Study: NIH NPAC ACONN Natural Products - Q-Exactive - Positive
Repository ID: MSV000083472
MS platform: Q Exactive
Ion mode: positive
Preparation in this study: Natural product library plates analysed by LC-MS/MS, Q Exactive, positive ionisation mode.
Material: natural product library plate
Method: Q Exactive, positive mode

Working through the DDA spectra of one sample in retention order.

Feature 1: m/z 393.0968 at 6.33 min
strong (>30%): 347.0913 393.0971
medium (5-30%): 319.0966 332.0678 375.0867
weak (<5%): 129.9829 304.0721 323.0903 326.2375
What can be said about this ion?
Composition C22H17O7+; not identified further.
Annotated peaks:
- m/z 319.0966 C20H15O4+ loss of C2H2O3
- m/z 347.0913 C21H15O5+ loss of CH2O2
- m/z 375.0867 C22H15O6+ loss of H2O
- m/z 393.0971 C22H17O7+ (precursor)

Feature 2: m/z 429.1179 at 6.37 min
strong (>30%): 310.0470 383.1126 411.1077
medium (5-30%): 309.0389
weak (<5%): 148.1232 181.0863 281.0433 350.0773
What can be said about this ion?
Composition C22H21O9+; not identified further.
Annotated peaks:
- m/z 309.0389 C17H9O6+
- m/z 310.0470 C17H10O6+•
- m/z 383.1126 C21H19O7+ loss of CH2O2
- m/z 411.1077 C22H19O8+ loss of H2O

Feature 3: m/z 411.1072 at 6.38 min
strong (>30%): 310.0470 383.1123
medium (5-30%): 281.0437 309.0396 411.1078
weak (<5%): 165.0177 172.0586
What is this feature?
Tentative composition C22H19O8+. This ion alone may not settle the call.
Annotated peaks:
- m/z 165.0177 C8H5O4+
- m/z 281.0437 C16H9O5+
- m/z 309.0396 C17H9O6+
- m/z 310.0470 C17H10O6+•
- m/z 383.1123 C21H19O7+ loss of CO
- m/z 411.1078 C22H19O8+ (precursor)

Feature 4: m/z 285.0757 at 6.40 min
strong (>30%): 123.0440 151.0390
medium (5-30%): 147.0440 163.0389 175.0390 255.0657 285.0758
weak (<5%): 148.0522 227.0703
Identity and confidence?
Neutral formula C16H12O5 ([M+H]+); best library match inermin, SMILES C1Oc2cc3c(cc2O1)C1COc2cc(O)ccc2C1O3.
Annotated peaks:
- m/z 123.0440 C7H7O2+
- m/z 147.0440 C9H7O2+
- m/z 151.0390 C8H7O3+
- m/z 163.0389 C9H7O3+
- m/z 175.0390 C10H7O3+
- m/z 227.0703 C14H11O3+ loss of C2H2O2
- m/z 255.0657 C15H11O4+ loss of CH2O
- m/z 285.0758 C16H13O5+ (precursor)

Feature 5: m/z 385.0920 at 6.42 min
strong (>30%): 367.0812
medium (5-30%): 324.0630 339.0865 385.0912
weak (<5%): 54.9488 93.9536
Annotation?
Composition C20H17O8+; not identified further.
Structure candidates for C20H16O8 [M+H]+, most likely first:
- COc1cc(-c2oc3c(OC)cc(C=CC(=O)O)cc3c2C(=O)O)ccc1O 18%
- other 82%
Annotated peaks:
- m/z 324.0630 C18H12O6+•
- m/z 339.0865 C19H15O6+ loss of CH2O2
- m/z 367.0812 C20H15O7+ loss of H2O
- m/z 385.0912 C20H17O8+ (precursor)

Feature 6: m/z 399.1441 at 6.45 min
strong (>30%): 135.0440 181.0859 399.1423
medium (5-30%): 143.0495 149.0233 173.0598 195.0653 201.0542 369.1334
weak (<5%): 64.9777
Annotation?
Composition C22H23O7+; not identified further.
Structure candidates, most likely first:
- C=C1C(=O)OCC1C(c1ccc2c(c1)OCO2)c1cc(OC)c(OC)c(OC)c1 as [M+H]+ 6%
- COc1cc(C(=O)C2COC(c3ccc4c(c3)OCO4)C2CO)cc(OC)c1OC as [M+H-H2O]+ 4%
- other 90%
Annotated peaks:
- m/z 135.0440 C8H7O2+
- m/z 143.0495 C10H7O+
- m/z 149.0233 C8H5O3+
- m/z 173.0598 C11H9O2+
- m/z 181.0859 C10H13O3+
- m/z 195.0653 C10H11O4+
- m/z 201.0542 C12H9O3+
- m/z 369.1334 C21H21O6+ loss of CH2O
- m/z 399.1423 C22H23O7+ (precursor)

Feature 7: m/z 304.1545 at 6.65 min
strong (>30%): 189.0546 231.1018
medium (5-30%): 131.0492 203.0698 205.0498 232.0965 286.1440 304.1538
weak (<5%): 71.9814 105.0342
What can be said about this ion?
Composition C17H22NO4+; not identified further.
Annotated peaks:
- m/z 131.0492 C9H7O+
- m/z 189.0546 C11H9O3+
- m/z 203.0698 C12H11O3+
- m/z 205.0498 C11H9O4+ loss of C6H13N
- m/z 231.1018 C14H15O3+ loss of C3H7NO
- m/z 232.0965 C13H14NO3+ loss of C4H8O
- m/z 286.1440 C17H20NO3+ loss of H2O
- m/z 304.1538 C17H22NO4+ (precursor)

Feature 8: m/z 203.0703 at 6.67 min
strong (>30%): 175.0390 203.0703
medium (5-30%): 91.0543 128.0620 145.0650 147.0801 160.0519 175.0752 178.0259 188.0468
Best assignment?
Composition C12H11O3+; not identified further.
Annotated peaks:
- m/z 91.0543 C7H7+
- m/z 128.0620 C10H8+•
- m/z 145.0650 C10H9O+ loss of C2H2O2
- m/z 147.0801 C10H11O+ loss of C2O2
- m/z 160.0519 C10H8O2+•
- m/z 175.0390 C10H7O3+ loss of C2H4
- m/z 175.0752 C11H11O2+ loss of CO
- m/z 188.0468 C11H8O3+•
- m/z 203.0703 C12H11O3+ (precursor)

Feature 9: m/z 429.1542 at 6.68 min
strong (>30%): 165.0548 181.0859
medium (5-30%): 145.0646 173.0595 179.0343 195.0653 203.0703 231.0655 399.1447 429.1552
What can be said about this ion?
Composition C23H25O8+; not identified further.
Annotated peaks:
- m/z 145.0646 C10H9O+
- m/z 165.0548 C9H9O3+
- m/z 173.0595 C11H9O2+
- m/z 179.0343 C9H7O4+
- m/z 181.0859 C10H13O3+
- m/z 195.0653 C10H11O4+
- m/z 203.0703 C12H11O3+
- m/z 231.0655 C13H11O4+
- m/z 399.1447 C22H23O7+ loss of CH2O
- m/z 429.1552 C23H25O8+ (precursor)

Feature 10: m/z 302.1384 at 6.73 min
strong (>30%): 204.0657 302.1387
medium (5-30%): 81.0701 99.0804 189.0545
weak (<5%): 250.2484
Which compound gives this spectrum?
Ion C17H20NO4+, likely [M+H]+ of C17H19NO4; structure open.
Annotated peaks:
- m/z 81.0701 C6H9+
- m/z 99.0804 C6H11O+
- m/z 189.0545 C11H9O3+
- m/z 204.0657 C11H10NO3+ loss of C6H10O
- m/z 302.1387 C17H20NO4+ (precursor)

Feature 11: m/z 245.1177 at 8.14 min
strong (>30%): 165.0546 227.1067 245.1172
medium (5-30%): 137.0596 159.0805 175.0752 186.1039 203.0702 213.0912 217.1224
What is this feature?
Composition C15H17O3+; not identified further.
Annotated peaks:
- m/z 137.0596 C8H9O2+
- m/z 159.0805 C11H11O+ loss of C4H6O2
- m/z 165.0546 C9H9O3+ loss of C6H8
- m/z 175.0752 C11H11O2+ loss of C4H6O
- m/z 186.1039 C13H14O+•
- m/z 203.0702 C12H11O3+ loss of C3H6
- m/z 213.0912 C14H13O2+ loss of CH4O
- m/z 217.1224 C14H17O2+ loss of CO
- m/z 227.1067 C15H15O2+ loss of H2O
- m/z 245.1172 C15H17O3+ (precursor)

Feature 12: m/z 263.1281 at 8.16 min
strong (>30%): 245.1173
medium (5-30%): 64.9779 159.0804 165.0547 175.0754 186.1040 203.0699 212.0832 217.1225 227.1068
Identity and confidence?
Ion C15H19O4+, likely [M+H]+ of C15H18O4; structure open.
Structure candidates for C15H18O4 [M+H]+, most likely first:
- C=CCC(C)C1Cc2cc(OC)cc(O)c2C(=O)O1 11%
- other 89%
Annotated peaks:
- m/z 159.0804 C11H11O+
- m/z 165.0547 C9H9O3+ loss of C6H10O
- m/z 175.0754 C11H11O2+ loss of C4H8O2
- m/z 203.0699 C12H11O3+ loss of C3H8O
- m/z 217.1225 C14H17O2+ loss of CH2O2
- m/z 227.1068 C15H15O2+ loss of 2 H2O
- m/z 245.1173 C15H17O3+ loss of H2O

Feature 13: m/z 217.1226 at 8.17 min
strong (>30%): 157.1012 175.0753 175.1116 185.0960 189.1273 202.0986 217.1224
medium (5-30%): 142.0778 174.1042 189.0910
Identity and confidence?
Composition C14H17O2+; not identified further. May be an in-source fragment of 11.
Annotated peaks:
- m/z 142.0778 C11H10+•
- m/z 157.1012 C12H13+ loss of C2H4O2
- m/z 174.1042 C12H14O+•
- m/z 175.0753 C11H11O2+ loss of C3H6
- m/z 175.1116 C12H15O+ loss of C2H2O
- m/z 185.0960 C13H13O+ loss of CH4O
- m/z 189.0910 C12H13O2+ loss of C2H4
- m/z 189.1273 C13H17O+ loss of CO
- m/z 202.0986 C13H14O2+•
- m/z 217.1224 C14H17O2+ (precursor)

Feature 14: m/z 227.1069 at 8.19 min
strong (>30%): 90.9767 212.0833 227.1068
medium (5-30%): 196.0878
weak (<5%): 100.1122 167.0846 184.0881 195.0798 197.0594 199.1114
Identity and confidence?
Composition C15H15O2+; not identified further.
Structure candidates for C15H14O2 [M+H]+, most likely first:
- 2,3-dimethoxy-6-prop-1-ynylnaphthalene, CC#Cc1ccc2cc(OC)c(OC)cc2c1 13%
- 4,6-dimethoxy-3H-cyclopenta[b]naphthalene, COc1ccc2cc3c(c(OC)c2c1)CC=C3 5%
- 3,4,5-trimethyl-5H-benzo[f][1]benzofuran-8-one, Cc1coc2cc3c(c(C)c12)C(C)C=CC3=O 3%
- other 79%
Annotated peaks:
- m/z 195.0798 C14H11O+ loss of CH4O
- m/z 196.0878 C14H12O+•
- m/z 197.0594 C13H9O2+ loss of C2H6
- m/z 199.1114 C14H15O+ loss of CO
- m/z 212.0833 C14H12O2+•
- m/z 227.1068 C15H15O2+ (precursor)

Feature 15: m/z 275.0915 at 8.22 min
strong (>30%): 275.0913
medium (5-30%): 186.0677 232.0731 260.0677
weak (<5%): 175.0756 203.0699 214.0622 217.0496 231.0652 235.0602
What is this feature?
Composition C15H15O5+; not identified further.
Structure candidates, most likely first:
- COC1=CC(=O)C=C(c2ccc(OC)c(OC)c2)C1=O as [M+H]+ 11%
- COC1=CC(=O)C(c2ccc(OC)c(OC)c2)=CC1=O as [M+H]+ 8%
- Santalin, COc1c(O)cc2c(c1O)C(=O)C1=C(CCCC1)C2=O as [M+H]+ 6%
- 3-ethyl-4-hydroxy-5,6,7-trimethoxynaphthalene-1,2-dione, CCC1=C(O)c2c(cc(OC)c(OC)c2OC)C(=O)C1=O as [M+H-H2O]+ 4%
- COC1=CC(=O)c2c(O)c(C)c3c(c2C1=O)OC(C)C3 as [M+H]+ 4%
- other 67%
Annotated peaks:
- m/z 175.0756 C11H11O2+
- m/z 186.0677 C12H10O2+•
- m/z 203.0699 C12H11O3+ loss of C3H4O2
- m/z 214.0622 C13H10O3+•
- m/z 217.0496 C12H9O4+ loss of C3H6O
- m/z 231.0652 C13H11O4+ loss of C2H4O
- m/z 232.0731 C13H12O4+•
- m/z 235.0602 C12H11O5+ loss of C3H4
- m/z 260.0677 C14H12O5+•
- m/z 275.0913 C15H15O5+ (precursor)

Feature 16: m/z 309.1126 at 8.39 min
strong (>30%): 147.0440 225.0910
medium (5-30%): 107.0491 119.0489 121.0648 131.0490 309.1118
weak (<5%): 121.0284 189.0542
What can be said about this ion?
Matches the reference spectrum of Bisdemethoxycurcumin. Formula C19H16O4, ion [M+H]+, structure O=C(C=Cc1ccc(O)cc1)CC(=O)C=Cc1ccc(O)cc1. Could also be 5-hydroxy-1,7-bis(4-hydroxyphenyl)hepta-1,4,6-trien-3-one (O=C(C=Cc1ccc(O)cc1)C=C(O)C=Cc1ccc(O)cc1).
Annotated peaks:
- m/z 107.0491 C7H7O+
- m/z 119.0489 C8H7O+
- m/z 121.0284 C7H5O2+
- m/z 121.0648 C8H9O+
- m/z 131.0490 C9H7O+
- m/z 147.0440 C9H7O2+
- m/z 189.0542 C11H9O3+
- m/z 225.0910 C15H13O2+ loss of C4H4O2
- m/z 309.1118 C19H17O4+ (precursor)

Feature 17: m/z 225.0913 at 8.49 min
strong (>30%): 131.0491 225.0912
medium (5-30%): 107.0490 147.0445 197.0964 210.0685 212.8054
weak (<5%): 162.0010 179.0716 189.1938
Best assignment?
Composition C15H13O2+; not identified further.
Annotated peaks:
- m/z 107.0490 C7H7O+
- m/z 131.0491 C9H7O+ loss of C6H6O
- m/z 147.0445 C9H7O2+ loss of C6H6
- m/z 197.0964 C14H13O+ loss of CO
- m/z 225.0912 C15H13O2+ (precursor)

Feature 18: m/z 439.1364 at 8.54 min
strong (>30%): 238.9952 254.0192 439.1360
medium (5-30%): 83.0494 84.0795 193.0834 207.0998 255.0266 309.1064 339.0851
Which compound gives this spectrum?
[M+Na]+, C22H24O8, CC=C(C)C(=O)OC(COc1c2occc2c(OC)c2ccc(=O)oc12)C(C)(C)O, [3-hydroxy-1-(4-methoxy-7-oxofuro[3,2-g]chromen-9-yl)oxy-3-methylbutan-2-yl] (E)-2-methylbut-2-enoate [level 2].
Annotated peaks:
- m/z 83.0494 C5H7O+
- m/z 193.0834 C9H14NaO3+
- m/z 207.0998 C10H16NaO3+
- m/z 254.0192 C12H7NaO5+•
- m/z 255.0266 C12H8NaO5+
- m/z 439.1360 C22H24NaO8+ (precursor)

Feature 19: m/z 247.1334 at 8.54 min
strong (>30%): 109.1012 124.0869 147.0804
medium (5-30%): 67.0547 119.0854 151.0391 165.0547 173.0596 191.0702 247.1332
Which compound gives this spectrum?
Composition C15H19O3+; not identified further.
Structure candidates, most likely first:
- Sydowic acid, (+)-, CC1(C)CCCC(C)(c2ccc(C(=O)O)cc2O)O1 as [M+H-H2O]+ 17%
- 7,10-epoxysydonic acid, CC(C)C1CCC(C)(c2ccc(C(=O)O)cc2O)O1 as [M+H-H2O]+ 4%
- 3-hydroxy-4-(3,6,6-trimethyloxan-3-yl)benzoic acid, CC1(C)CCC(C)(c2ccc(C(=O)O)cc2O)CO1 as [M+H-H2O]+ 4%
- Penispidin B, CC12CCCC(C)(C1)c1ccc(C(=O)O)cc1O2 as [M+H]+ 4%
- other 71%
Annotated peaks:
- m/z 67.0547 C5H7+
- m/z 109.1012 C8H13+
- m/z 119.0854 C9H11+
- m/z 147.0804 C10H11O+
- m/z 151.0391 C8H7O3+ loss of C7H12
- m/z 165.0547 C9H9O3+ loss of C6H10
- m/z 173.0596 C11H9O2+ loss of C4H10O
- m/z 191.0702 C11H11O3+ loss of C4H8
- m/z 247.1332 C15H19O3+ (precursor)

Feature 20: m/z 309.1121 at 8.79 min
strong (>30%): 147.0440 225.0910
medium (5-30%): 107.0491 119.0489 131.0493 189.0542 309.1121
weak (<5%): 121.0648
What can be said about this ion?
Neutral formula C19H16O4 ([M+H]+); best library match Bisdemethoxycurcumin, SMILES O=C(C=Cc1ccc(O)cc1)CC(=O)C=Cc1ccc(O)cc1. The isomer 5-hydroxy-1,7-bis(4-hydroxyphenyl)hepta-1,4,6-trien-3-one (O=C(C=Cc1ccc(O)cc1)C=C(O)C=Cc1ccc(O)cc1) fits about as well.
Annotated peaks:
- m/z 107.0491 C7H7O+
- m/z 119.0489 C8H7O+
- m/z 121.0648 C8H9O+
- m/z 131.0493 C9H7O+
- m/z 147.0440 C9H7O2+
- m/z 189.0542 C11H9O3+
- m/z 225.0910 C15H13O2+ loss of C4H4O2
- m/z 309.1121 C19H17O4+ (precursor)
